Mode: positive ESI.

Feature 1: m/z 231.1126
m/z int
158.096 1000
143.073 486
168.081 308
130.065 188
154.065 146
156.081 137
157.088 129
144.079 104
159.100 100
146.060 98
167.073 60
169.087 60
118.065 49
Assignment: C13H14N2O2, seen as [M+H]+. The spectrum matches Tetrahydroharman-3-carboxylic acid, OC(=O)C1Cc2c([nH]c3ccccc23)C(C)N1 (MSI level 2). Belongs to Harmala alkaloids. Elutes at 110 s.
Annotated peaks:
- 118.065 = C8H8N+
- 130.065 = C9H8N+ indolylmethyl (quinolinium)
- 143.073 = C10H9N+•
- 146.060 = C9H8NO+ loss of C4H7NO
- 154.065 = C11H8N+ loss of C2H7NO2
- 156.081 = C11H10N+ loss of C2H5NO2
- 157.088 = C11H11N+•
- 158.096 = C11H12N+ loss of C2H3NO2
- 168.081 = C12H10N+ loss of CH5NO2

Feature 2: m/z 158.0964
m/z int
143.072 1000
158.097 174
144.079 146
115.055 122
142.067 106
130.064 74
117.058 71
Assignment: Composition C11H12N+; not identified further. Possibly formed in the source. Elutes at 178 s.
Annotated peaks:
- 115.055 = C9H7+ loss of C2H5N
- 143.072 = C10H9N+•
- 158.097 = precursor

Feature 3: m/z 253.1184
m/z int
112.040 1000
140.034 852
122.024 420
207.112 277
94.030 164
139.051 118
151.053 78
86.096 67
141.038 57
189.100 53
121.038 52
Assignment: Likely formula C12H16N2O4 ([M+H]+, ion C12H17N2O4+). Likely class: Carboxylic acids and derivatives. Elutes at 265 s.
Annotated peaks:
- 86.096 = C5H12N+
- 112.040 = C5H6NO2+
- 122.024 = C6H4NO2+
- 139.051 = C6H7N2O2+
- 140.034 = C6H6NO3+
- 207.112 = C11H15N2O2+ loss of CH2O2
Chance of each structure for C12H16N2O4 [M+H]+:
- CC(C)CC(NC(=O)c1cccc(=O)[nH]1)C(=O)O: 7%
- CC(C)CC(NC(=O)c1ncccc1O)C(=O)O (in silico): 5%
- CCC(C)C(NC(=O)c1ncccc1O)C(=O)O: 3%
- other: 85%

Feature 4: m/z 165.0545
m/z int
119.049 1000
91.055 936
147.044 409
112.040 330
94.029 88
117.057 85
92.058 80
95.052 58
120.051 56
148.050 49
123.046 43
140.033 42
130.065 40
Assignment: Composition C9H9O3+; not identified further. Likely class: Cinnamic acids and derivatives. Elutes at 193 s.
Annotated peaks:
- 91.055 = C7H7+ loss of C2H2O3
- 119.049 = C8H7O+ loss of CH2O2
- 147.044 = C9H7O2+ loss of H2O

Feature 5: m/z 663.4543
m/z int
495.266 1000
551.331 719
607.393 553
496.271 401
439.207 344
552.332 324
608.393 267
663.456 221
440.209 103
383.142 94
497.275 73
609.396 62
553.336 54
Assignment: Level 2: Tris(2,4-di-tert-butylphenyl)phosphate | C42H63O4P | [M+H]+ | CC(C)(C)c1ccc(OP(=O)(Oc2ccc(C(C)(C)C)cc2C(C)(C)C)Oc2ccc(C(C)(C)C)cc2C(C)(C)C)c(C(C)(C)C)c1. (Organic phosphoric acids and derivatives). Elutes at 707 s.
Annotated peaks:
- 383.142 = C22H24O4P+
- 495.266 = C30H40O4P+
- 551.331 = C34H48O4P+
- 607.393 = C38H56O4P+ loss of C4H8
- 663.456 = precursor

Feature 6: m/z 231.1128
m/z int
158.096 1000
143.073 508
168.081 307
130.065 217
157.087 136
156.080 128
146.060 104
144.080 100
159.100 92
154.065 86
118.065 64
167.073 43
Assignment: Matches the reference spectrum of Tetrahydroharman-3-carboxylic acid. Formula C13H14N2O2, ion [M+H]+, structure CC1NC(C(=O)O)Cc2c1[nH]c1ccccc21. No standard was run, so an isomer is possible. Belongs to Alkaloids and derivatives > Harmala alkaloids. Elutes at 154 s.
Annotated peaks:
- 118.065 = C8H8N+
- 130.065 = C9H8N+ indolylmethyl (quinolinium)
- 143.073 = C10H9N+•
- 146.060 = C9H8NO+ loss of C4H7NO
- 154.065 = C11H8N+ loss of C2H7NO2
- 156.080 = C11H10N+ loss of C2H5NO2
- 158.096 = C11H12N+ loss of C2H3NO2
- 168.081 = C12H10N+ loss of CH5NO2

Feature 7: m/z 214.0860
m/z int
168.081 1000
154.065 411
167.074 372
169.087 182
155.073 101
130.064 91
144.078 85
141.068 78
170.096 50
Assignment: Likely formula C13H11NO2 ([M+H]+, ion C13H12NO2+). Elutes at 114 s.
Annotated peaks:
- 154.065 = C11H8N+ loss of C2H4O2
- 155.073 = C11H9N+•
- 167.074 = C12H9N+•
- 168.081 = C12H10N+ loss of CH2O2
- 170.096 = C12H12N+ loss of CO2
Chance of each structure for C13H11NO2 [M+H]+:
- 5-(1H-indol-3-yl)penta-2,4-dienoic acid, O=C(O)C=CC=Cc1c[nH]c2ccccc12: 5%
- 2-(3H-pyrrolo[1,2-a]indol-3-yl)acetic acid, O=C(O)CC1C=Cn2c1cc1ccccc12: 5%
- other: 90%

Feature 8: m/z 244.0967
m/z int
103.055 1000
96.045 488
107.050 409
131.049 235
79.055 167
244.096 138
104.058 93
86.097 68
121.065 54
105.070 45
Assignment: Composition C14H14NO3+; not identified further. Elutes at 159 s.
Annotated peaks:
- 96.045 = C5H6NO+
- 103.055 = C8H7+
- 105.070 = C8H9+
- 107.050 = C7H7O+
- 121.065 = C8H9O+
- 131.049 = C9H7O+
- 244.096 = precursor
Chance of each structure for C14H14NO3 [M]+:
- 2-(3-hydroxypyridin-1-ium-1-yl)-3-phenylpropanoate, O=C(O)C(Cc1ccccc1)[n+]1cccc(O)c1: 30%
- other: 70%

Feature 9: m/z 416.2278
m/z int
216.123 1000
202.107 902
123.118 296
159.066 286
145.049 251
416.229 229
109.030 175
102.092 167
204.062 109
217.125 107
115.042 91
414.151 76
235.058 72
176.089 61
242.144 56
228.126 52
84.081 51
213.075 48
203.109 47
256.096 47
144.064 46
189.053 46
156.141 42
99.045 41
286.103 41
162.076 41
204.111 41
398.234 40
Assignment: Likely formula C20H33NO8 ([M+H]+, ion C20H34NO8+). Elutes at 206 s.
Annotated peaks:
- 84.081 = C5H10N+
- 99.045 = C5H7O2+
- 102.092 = C5H12NO+
- 145.049 = C6H9O4+
- 159.066 = C7H11O4+
- 162.076 = C6H12NO4+
- 202.107 = C9H16NO4+
- 213.075 = C10H13O5+
- 216.123 = C10H18NO4+
- 416.229 = precursor
Chance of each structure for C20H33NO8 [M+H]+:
- COC(=O)CCC(=O)OCCN1C(C)(C)CC(OC(=O)CCC(=O)O)CC1(C)C (in silico): 17%
- other: 83%

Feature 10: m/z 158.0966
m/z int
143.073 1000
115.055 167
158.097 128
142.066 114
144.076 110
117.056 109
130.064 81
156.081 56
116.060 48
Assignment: Composition C11H12N+; not identified further. Possibly formed in the source. Elutes at 112 s.
Annotated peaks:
- 115.055 = C9H7+ loss of C2H5N
- 130.064 = C9H8N+ loss of C2H4
- 142.066 = C10H8N+ loss of CH4
- 143.073 = C10H9N+•
- 158.097 = precursor

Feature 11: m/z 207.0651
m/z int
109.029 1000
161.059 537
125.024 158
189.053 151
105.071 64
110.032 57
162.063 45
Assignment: Composition C11H11O4+; not identified further. Elutes at 239 s.
Annotated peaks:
- 105.071 = C8H9+
- 109.029 = C6H5O2+ loss of C5H6O2
- 125.024 = C6H5O3+ loss of C5H6O
- 161.059 = C10H9O2+ loss of CH2O2

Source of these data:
Source given for the study: food metagenome
Mass spectrometer: maXis
Extract: ethanol
Material: food and beverage
Method: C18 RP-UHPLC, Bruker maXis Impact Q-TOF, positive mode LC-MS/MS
Project: Global Foodomics dataset 3500
Repository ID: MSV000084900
